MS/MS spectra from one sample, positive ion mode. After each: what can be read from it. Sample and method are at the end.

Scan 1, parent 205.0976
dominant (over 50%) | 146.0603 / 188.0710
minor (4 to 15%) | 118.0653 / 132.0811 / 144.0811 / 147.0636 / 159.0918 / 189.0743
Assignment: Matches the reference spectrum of Tryptophan. Formula C11H12N2O2, ion [M+H]+, structure NC(Cc1c[nH]c2ccccc12)C(=O)O. The isomer O=C(O)CNCc1c[nH]c2ccccc12 fits about as well. It comes off at 1.1 min.
Peak assignments: 188.0710 C11H10NO2+ loss of NH3; 159.0918 C10H11N2+ loss of CH2O2; 146.0603 C9H8NO+ loss of C2H5NO; 144.0811 C10H10N+ loss of CH3NO2; 132.0811 C9H10N+ loss of C2H3NO2; 118.0653 C8H8N+ loss of C3H5NO2

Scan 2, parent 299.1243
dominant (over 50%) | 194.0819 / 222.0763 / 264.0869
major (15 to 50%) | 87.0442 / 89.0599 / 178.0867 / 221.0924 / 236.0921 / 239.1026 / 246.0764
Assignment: Ion formula probably C13H19N2O6+. It comes off at 1.0 min.
Peak assignments: 264.0869 C13H14NO5+ loss of H2O + NH3; 246.0764 C13H12NO4+ loss of 2 H2O + NH3; 239.1026 C11H15N2O4+ loss of C2H4O2; 236.0921 C12H14NO4+ loss of CH5NO2; 222.0763 C11H12NO4+ loss of C2H7NO2; 221.0924 C11H13N2O3+ loss of C2H6O3; 194.0819 C10H12NO3+; 178.0867 C10H12NO2+; 89.0599 C4H9O2+; 87.0442 C4H7O2+
Candidates for C13H15NO6 [M+NH4]+, with the chance of each: O=C(O)CCc1cc(O)c2n(c1=O)C(C(=O)O)CCC2 16%; something else 84%

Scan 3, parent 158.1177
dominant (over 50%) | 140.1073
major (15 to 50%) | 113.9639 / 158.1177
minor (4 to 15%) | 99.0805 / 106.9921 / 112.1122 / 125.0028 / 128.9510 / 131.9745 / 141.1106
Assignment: Composition C8H16NO2+; not identified further. It comes off at 1.1 min.
Peak assignments: 158.1177 C8H16NO2+ precursor; 140.1073 C8H14NO+ loss of H2O; 112.1122 C7H14N+ loss of CH2O2; 99.0805 C6H11O+ loss of C2H5NO

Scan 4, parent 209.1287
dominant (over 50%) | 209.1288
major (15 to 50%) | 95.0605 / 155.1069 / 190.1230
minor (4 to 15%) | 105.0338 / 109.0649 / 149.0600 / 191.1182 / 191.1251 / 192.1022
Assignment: Composition C11H17N2O2+; not identified further. It comes off at 1.4 min.
Peak assignments: 209.1288 C11H17N2O2+ precursor; 192.1022 C11H14NO2+ loss of NH3; 191.1182 C11H15N2O+ loss of H2O; 155.1069 C9H15O2+ loss of C2H2N2; 149.0600 C9H9O2+ loss of C2H8N2; 109.0649 C7H9O+; 105.0338 C7H5O+; 95.0605 C5H7N2+

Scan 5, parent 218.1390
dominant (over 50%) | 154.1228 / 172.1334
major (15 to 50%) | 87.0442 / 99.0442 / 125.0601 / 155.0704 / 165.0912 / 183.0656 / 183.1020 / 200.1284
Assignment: Composition C10H20NO4+; not identified further. Likely class: Carboxylic acids and derivatives. It comes off at 1.3 min.
Peak assignments: 200.1284 C10H18NO3+ loss of H2O; 183.1020 C10H15O3+ loss of H2O + NH3; 172.1334 C9H18NO2+ loss of CH2O2; 165.0912 C10H13O2+ loss of 2 H2O + NH3; 155.0704 C8H11O3+ loss of C2H9NO; 154.1228 C9H16NO+ loss of CH2O2 + H2O; 125.0601 C7H9O2+ loss of C3H11NO2; 99.0442 C5H7O2+; 87.0442 C4H7O2+

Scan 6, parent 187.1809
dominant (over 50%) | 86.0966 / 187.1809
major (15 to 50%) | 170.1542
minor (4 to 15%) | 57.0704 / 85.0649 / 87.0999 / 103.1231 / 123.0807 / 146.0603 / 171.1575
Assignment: Composition C10H23N2O+; not identified further. It comes off at 1.1 min.
Peak assignments: 187.1809 C10H23N2O+ precursor; 170.1542 C10H20NO+ loss of NH3; 103.1231 C5H15N2+ loss of C5H8O; 86.0966 C5H12N+; 85.0649 C5H9O+; 57.0704 C4H9+

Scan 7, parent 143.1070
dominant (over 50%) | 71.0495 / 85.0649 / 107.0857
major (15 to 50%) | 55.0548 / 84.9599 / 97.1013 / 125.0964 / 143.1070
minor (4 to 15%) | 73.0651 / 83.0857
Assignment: Composition C8H15O2+; not identified further. It comes off at 0.9 min.
Peak assignments: 143.1070 C8H15O2+ precursor; 125.0964 C8H13O+ loss of H2O; 107.0857 C8H11+ loss of 2 H2O; 97.1013 C7H13+ loss of CH2O2; 85.0649 C5H9O+ loss of C3H6O; 83.0857 C6H11+ loss of C2H4O2; 73.0651 C4H9O+ loss of C4H6O; 71.0495 C4H7O+ loss of C4H8O; 55.0548 C4H7+ loss of C4H8O2

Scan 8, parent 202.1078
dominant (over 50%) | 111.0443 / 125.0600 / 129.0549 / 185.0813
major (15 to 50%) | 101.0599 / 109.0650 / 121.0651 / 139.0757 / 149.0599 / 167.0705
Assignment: Composition C9H16NO4+; not identified further. It comes off at 1.1 min.
Peak assignments: 185.0813 C9H13O4+ loss of NH3; 167.0705 C9H11O3+ loss of H2O + NH3; 149.0599 C9H9O2+ loss of 2 H2O + NH3; 139.0757 C8H11O2+ loss of CH5NO2; 129.0549 C6H9O3+ loss of C3H7NO; 125.0600 C7H9O2+ loss of C2H7NO2; 121.0651 C8H9O+ loss of CH7NO3; 111.0443 C6H7O2+ loss of C3H9NO2; 109.0650 C7H9O+ loss of C2H7NO3; 101.0599 C5H9O2+

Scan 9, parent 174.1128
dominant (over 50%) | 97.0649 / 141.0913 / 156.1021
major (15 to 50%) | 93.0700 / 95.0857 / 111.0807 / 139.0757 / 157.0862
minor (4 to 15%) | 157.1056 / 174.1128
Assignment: Composition C8H16NO3+; not identified further. It comes off at 1.3 min.
Peak assignments: 174.1128 C8H16NO3+ precursor; 157.0862 C8H13O3+ loss of NH3; 156.1021 C8H14NO2+ loss of H2O; 139.0757 C8H11O2+ loss of H2O + NH3; 111.0807 C7H11O+ loss of CH5NO2; 97.0649 C6H9O+ loss of C2H7NO2; 95.0857 C7H11+ loss of CH5NO3; 93.0700 C7H9+ loss of CH7NO3

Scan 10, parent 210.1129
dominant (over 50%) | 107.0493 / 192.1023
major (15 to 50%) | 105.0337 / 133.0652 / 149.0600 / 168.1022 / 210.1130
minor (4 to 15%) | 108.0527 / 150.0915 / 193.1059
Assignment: C11H16NO3+; most likely C11H15NO3 as [M+H]+. No structure assigned. It comes off at 1.0 min.
Peak assignments: 210.1130 C11H16NO3+ precursor; 192.1023 C11H14NO2+ loss of H2O; 168.1022 C9H14NO2+ loss of C2H2O; 150.0915 C9H12NO+ loss of C2H4O2; 149.0600 C9H9O2+ loss of C2H7NO; 133.0652 C9H9O+ loss of C2H7NO2; 107.0493 C7H7O+; 105.0337 C7H5O+

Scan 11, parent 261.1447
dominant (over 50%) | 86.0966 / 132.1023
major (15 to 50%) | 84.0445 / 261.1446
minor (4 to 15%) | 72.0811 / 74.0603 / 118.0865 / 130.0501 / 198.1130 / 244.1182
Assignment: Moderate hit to gamma-Glutamylleucine, CC(C)CC(N=C(O)CCC(N)C(=O)O)C(=O)O; C11H20N2O5 as [M+H]+. The formula is firmer than the structure. It comes off at 1.1 min.
Peak assignments: 261.1446 C11H21N2O5+ precursor; 244.1182 C11H18NO5+ loss of NH3; 198.1130 C10H16NO3+ loss of CH5NO2; 132.1023 C6H14NO2+; 130.0501 C5H8NO3+; 86.0966 C5H12N+; 84.0445 C4H6NO+

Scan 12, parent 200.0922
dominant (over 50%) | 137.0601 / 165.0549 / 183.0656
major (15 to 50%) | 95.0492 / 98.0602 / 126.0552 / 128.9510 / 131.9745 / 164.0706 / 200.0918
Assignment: Composition C9H14NO4+; not identified further. It comes off at 0.9 min.
Peak assignments: 200.0918 C9H14NO4+ precursor; 183.0656 C9H11O4+ loss of NH3; 165.0549 C9H9O3+ loss of H2O + NH3; 164.0706 C9H10NO2+ loss of 2 H2O; 137.0601 C8H9O2+ loss of CH5NO2; 126.0552 C6H8NO2+ loss of C3H6O2; 98.0602 C5H8NO+; 95.0492 C6H7O+

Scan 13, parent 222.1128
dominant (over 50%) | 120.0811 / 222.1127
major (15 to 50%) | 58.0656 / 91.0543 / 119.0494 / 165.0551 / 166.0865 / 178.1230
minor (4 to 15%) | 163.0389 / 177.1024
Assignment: Composition C12H16NO3+; not identified further. It comes off at 1.1 min.
Peak assignments: 222.1127 C12H16NO3+ precursor; 178.1230 C11H16NO+ loss of CO2; 166.0865 C9H12NO2+ loss of C3H4O; 165.0551 C9H9O3+ loss of C3H7N; 163.0389 C9H7O3+ loss of C3H9N; 120.0811 C8H10N+; 119.0494 C8H7O+; 91.0543 C7H7+; 58.0656 C3H8N+

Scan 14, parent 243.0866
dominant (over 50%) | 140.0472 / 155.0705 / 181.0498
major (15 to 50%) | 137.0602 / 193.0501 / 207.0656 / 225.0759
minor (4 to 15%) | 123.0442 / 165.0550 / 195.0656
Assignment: C11H15O6+; most likely C11H14O6 as [M+H]+. No structure assigned. It comes off at 1.4 min.
Peak assignments: 225.0759 C11H13O5+ loss of H2O; 207.0656 C11H11O4+ loss of 2 H2O; 195.0656 C10H11O4+ loss of CH4O2; 193.0501 C10H9O4+ loss of CH6O2; 181.0498 C9H9O4+ loss of C2H6O2; 165.0550 C9H9O3+ loss of C2H6O3; 155.0705 C8H11O3+ loss of C3H4O3; 140.0472 C7H8O3+•; 137.0602 C8H9O2+; 123.0442 C7H7O2+
Candidates for C11H14O6 [M+H]+, with the chance of each: 2,3-dihydroxy-1-(4-hydroxy-3,5-dimethoxyphenyl)propan-1-one, COc1cc(C(=O)C(O)CO)cc(OC)c1O 48%; methyl 2-hydroxy-2-(4-hydroxy-3,5-dimethoxyphenyl)acetate, COC(=O)C(O)c1cc(OC)c(O)c(OC)c1 4%; something else 48%

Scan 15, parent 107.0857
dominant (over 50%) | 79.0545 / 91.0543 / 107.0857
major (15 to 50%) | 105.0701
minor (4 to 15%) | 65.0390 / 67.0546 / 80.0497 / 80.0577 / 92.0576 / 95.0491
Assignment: Composition C8H11+; not identified further. It comes off at 1.0 min.
Peak assignments: 107.0857 C8H11+ precursor; 91.0543 C7H7+ loss of CH4; 79.0545 C6H7+ loss of C2H4; 67.0546 C5H7+ loss of C3H4; 65.0390 C5H5+ loss of C3H6

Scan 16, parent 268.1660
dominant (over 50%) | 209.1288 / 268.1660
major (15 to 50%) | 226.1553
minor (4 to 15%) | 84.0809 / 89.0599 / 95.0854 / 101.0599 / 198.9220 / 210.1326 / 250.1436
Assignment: Composition C13H22N3O3+; not identified further. It comes off at 1.3 min.
Peak assignments: 268.1660 C13H22N3O3+ precursor; 226.1553 C11H20N3O2+ loss of C2H2O; 209.1288 C11H17N2O2+ loss of C2H5NO; 101.0599 C5H9O2+; 95.0854 C7H11+; 84.0809 C5H10N+

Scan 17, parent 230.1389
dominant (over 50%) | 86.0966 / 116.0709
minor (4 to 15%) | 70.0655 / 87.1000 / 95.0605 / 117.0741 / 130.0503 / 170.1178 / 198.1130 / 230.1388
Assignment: Composition C11H20NO4+; not identified further. Likely class: Carboxylic acids and derivatives. It comes off at 1.2 min.
Peak assignments: 230.1388 C11H20NO4+ precursor; 198.1130 C10H16NO3+ loss of CH4O; 170.1178 C9H16NO2+ loss of C2H4O2; 130.0503 C5H8NO3+; 116.0709 C5H10NO2+; 86.0966 C5H12N+; 70.0655 C4H8N+

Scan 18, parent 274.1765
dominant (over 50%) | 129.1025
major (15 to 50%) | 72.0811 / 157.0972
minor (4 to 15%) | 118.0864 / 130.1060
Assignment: C12H24N3O4+; most likely C12H23N3O4 as [M+H]+. No structure assigned. It comes off at 0.9 min.
Peak assignments: 157.0972 C7H13N2O2+; 129.1025 C6H13N2O+; 118.0864 C5H12NO2+; 72.0811 C4H10N+
Candidates for C12H23N3O4 [M+H]+, with the chance of each: Gly-Val-Val, CC(C)C(NC(=O)C(NC(=O)CN)C(C)C)C(=O)O 45%; Val-Gly-Val, CC(C)C(N)C(=O)NCC(=O)NC(C(=O)O)C(C)C 5%; something else 50%

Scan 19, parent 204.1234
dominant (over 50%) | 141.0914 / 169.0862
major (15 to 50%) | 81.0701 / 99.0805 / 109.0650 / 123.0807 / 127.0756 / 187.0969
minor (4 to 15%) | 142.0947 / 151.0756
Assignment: C9H18NO4+; most likely C9H14O4 as [M+NH4]+. No structure assigned. It comes off at 0.9 min.
Peak assignments: 187.0969 C9H15O4+ loss of NH3; 169.0862 C9H13O3+ loss of H2O + NH3; 151.0756 C9H11O2+ loss of 2 H2O + NH3; 141.0914 C8H13O2+ loss of CH5NO2; 127.0756 C7H11O2+ loss of C2H7NO2; 123.0807 C8H11O+ loss of CH7NO3; 109.0650 C7H9O+ loss of C2H9NO3; 99.0805 C6H11O+; 81.0701 C6H9+

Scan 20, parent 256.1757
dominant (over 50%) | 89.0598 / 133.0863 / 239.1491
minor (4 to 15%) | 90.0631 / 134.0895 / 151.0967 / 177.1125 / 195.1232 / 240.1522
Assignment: Best structure, with high confidence: pentaethylene glycol, OCCOCCOCCOCCOCCO (C10H22O6, [M+NH4]+). It comes off at 1.0 min.
Peak assignments: 239.1491 C10H23O6+ loss of NH3; 195.1232 C8H19O5+ (*OCCOCCOCCOCCO); 177.1125 C8H17O4+ (*CCOCCOCCOCCO); 151.0967 C6H15O4+ (*OCCOCCOCCO); 133.0863 C6H13O3+ (*CCOCCOCCO); 89.0598 C4H9O2+ (*CCOCCO)
Candidates for C10H22O6 [M+NH4]+, with the chance of each: pentaethylene glycol, OCCOCCOCCOCCOCCO 91%; something else 9%

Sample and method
Source: Homo sapiens
MS platform: Q Exactive
Study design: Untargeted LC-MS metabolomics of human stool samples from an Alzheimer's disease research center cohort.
Run details: material: stool
Study: U19 Stanford ADRC Samples
Keywords: metabolomics, stool samples
